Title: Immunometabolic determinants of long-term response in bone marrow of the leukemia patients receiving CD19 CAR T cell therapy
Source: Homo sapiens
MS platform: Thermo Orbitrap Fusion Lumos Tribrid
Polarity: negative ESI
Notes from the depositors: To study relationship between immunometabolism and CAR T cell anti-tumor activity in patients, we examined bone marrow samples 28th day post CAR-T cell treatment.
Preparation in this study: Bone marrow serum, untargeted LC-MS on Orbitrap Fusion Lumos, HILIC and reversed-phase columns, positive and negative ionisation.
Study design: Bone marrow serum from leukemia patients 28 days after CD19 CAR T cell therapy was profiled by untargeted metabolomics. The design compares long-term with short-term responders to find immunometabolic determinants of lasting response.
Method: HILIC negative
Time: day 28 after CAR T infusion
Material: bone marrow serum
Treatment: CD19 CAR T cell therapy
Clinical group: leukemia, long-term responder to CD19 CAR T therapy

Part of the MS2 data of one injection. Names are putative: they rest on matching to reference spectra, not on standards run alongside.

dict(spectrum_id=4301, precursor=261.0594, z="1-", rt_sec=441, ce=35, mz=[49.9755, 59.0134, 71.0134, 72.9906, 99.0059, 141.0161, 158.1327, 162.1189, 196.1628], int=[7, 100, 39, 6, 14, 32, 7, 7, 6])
Composition C8H14NaO8-; not identified further. Another ion of the same compound would help confirm this. (p = 0.97).
Fragment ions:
  141.0161 C4H6NaO4-
  99.0059 C2H4NaO3-
  72.9906 H2NaO3-
  71.0134 C3H3O2-
  59.0134 C2H3O2-

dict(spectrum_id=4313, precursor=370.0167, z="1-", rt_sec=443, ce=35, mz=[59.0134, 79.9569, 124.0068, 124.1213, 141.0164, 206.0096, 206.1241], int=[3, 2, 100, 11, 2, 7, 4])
Unassigned.

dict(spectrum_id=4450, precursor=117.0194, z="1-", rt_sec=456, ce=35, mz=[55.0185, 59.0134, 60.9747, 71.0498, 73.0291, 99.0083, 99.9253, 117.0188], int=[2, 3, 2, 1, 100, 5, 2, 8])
Composition C4H5O4-; not identified further. (p = 1.00).
Fragment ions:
  117.0188 C4H5O4- precursor
  99.0083 C4H3O3- loss of H2O
  73.0291 C3H5O2- loss of CO2

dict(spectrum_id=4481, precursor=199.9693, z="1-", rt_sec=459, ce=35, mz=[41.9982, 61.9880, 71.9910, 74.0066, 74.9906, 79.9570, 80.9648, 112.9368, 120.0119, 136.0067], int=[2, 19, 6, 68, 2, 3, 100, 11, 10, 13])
[M-H]-, C3H7NO5S2, C(=O)(O)C(N)CSS(=O)(=O)O, Cysteine-S-sulfate [level 2] Regioisomers cannot be ruled out by MS2. Class: Organic acids and derivatives > Carboxylic acids and derivatives.
Fragment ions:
  136.0067 C3H6NO3S- loss of O2S
  120.0119 C3H6NO2S- loss of SO3
  112.9368 HO3S2- loss of C3H5NO2
  80.9648 HO3S-
  74.0066 C2H4NS-

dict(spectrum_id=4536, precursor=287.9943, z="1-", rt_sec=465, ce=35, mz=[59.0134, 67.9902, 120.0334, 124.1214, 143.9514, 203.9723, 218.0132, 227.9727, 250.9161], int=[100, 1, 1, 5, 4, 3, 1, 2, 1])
No annotation.

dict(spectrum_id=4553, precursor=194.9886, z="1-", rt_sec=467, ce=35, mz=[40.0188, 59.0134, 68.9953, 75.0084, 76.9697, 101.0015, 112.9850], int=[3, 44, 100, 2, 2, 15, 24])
No confident match or formula.

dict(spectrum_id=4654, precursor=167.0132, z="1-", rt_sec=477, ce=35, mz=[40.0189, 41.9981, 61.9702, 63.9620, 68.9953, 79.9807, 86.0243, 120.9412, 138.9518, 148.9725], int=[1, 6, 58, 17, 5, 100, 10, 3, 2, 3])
Likely formula C3H8N2O4S ([M-H]-, ion C3H7N2O4S-). (p = 0.99).
Candidates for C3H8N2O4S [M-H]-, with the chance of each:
  3-Sulfamoylalanine, NC(CS(N)(=O)=O)C(=O)O: 0.18
  other: 0.82
Fragment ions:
  86.0243 C3H4NO2- loss of H3NO2S
  41.9981 CNO-

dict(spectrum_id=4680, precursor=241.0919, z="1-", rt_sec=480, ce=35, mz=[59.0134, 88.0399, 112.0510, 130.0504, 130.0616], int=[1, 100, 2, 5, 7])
No confident match or formula.

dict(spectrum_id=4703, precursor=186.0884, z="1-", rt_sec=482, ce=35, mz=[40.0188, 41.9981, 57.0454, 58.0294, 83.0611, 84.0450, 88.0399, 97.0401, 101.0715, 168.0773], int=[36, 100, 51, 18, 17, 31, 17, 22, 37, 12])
Likely formula C7H13N3O3 ([M-H]-, ion C7H12N3O3-). Likely class: Carboxylic acids and derivatives. (p = 0.99).
Candidates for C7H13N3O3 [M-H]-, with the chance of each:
  5-amino-2-(1-aminoethylideneamino)-5-oxopentanoic acid, CC(N)=NC(CCC(N)=O)C(=O)O: 0.08
  CC(=N)NC(=O)CCC(N)C(=O)O (in silico): 0.06
  CC(N)=NCC(=O)NC(C)C(=O)O (in silico): 0.03
  other: 0.83
Fragment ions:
  168.0773 C7H10N3O2- loss of H2O
  101.0715 C4H9N2O- loss of C3H3NO2
  97.0401 C4H5N2O- loss of C3H7NO2
  88.0399 C3H6NO2- loss of C4H6N2O
  84.0450 C4H6NO-
  83.0611 C4H7N2-
  58.0294 C2H4NO-
  57.0454 C2H5N2-
  41.9981 CNO-
  40.0188 C2H2N-

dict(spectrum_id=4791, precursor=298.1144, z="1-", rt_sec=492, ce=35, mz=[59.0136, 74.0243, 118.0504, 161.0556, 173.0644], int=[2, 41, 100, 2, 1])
Ion formula probably C10H20NO9-. (p = 0.87).
Fragment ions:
  118.0504 C4H8NO3-
  74.0243 C2H4NO2-

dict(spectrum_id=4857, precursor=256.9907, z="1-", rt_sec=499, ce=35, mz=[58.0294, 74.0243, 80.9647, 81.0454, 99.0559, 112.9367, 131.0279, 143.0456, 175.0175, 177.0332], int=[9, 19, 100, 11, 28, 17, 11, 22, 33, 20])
Composition C5H9N2O6S2-; not identified further. Likely class: Carboxylic acids and derivatives. (p = 1.00).
Fragment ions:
  177.0332 C5H9N2O3S- loss of SO3
  175.0175 C5H7N2O3S- loss of H2O3S
  143.0456 C5H7N2O3-
  131.0279 C4H7N2OS-
  112.9367 HO3S2-
  99.0559 C4H7N2O-
  81.0454 C4H5N2-
  80.9647 HO3S-
  74.0243 C2H4NO2-
  58.0294 C2H4NO-

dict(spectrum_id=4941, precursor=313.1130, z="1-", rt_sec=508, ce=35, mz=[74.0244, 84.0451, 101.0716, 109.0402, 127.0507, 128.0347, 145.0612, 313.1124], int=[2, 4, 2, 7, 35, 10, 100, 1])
Composition C10H18N4NaO6-; not identified further. Another ion of the same compound would help confirm this. (p = 0.96).
Fragment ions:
  313.1124 C10H18N4NaO6- precursor
  145.0612 C5H9N2O3-
  128.0347 C5H6NO3-
  127.0507 C5H7N2O2-
  109.0402 C5H5N2O-
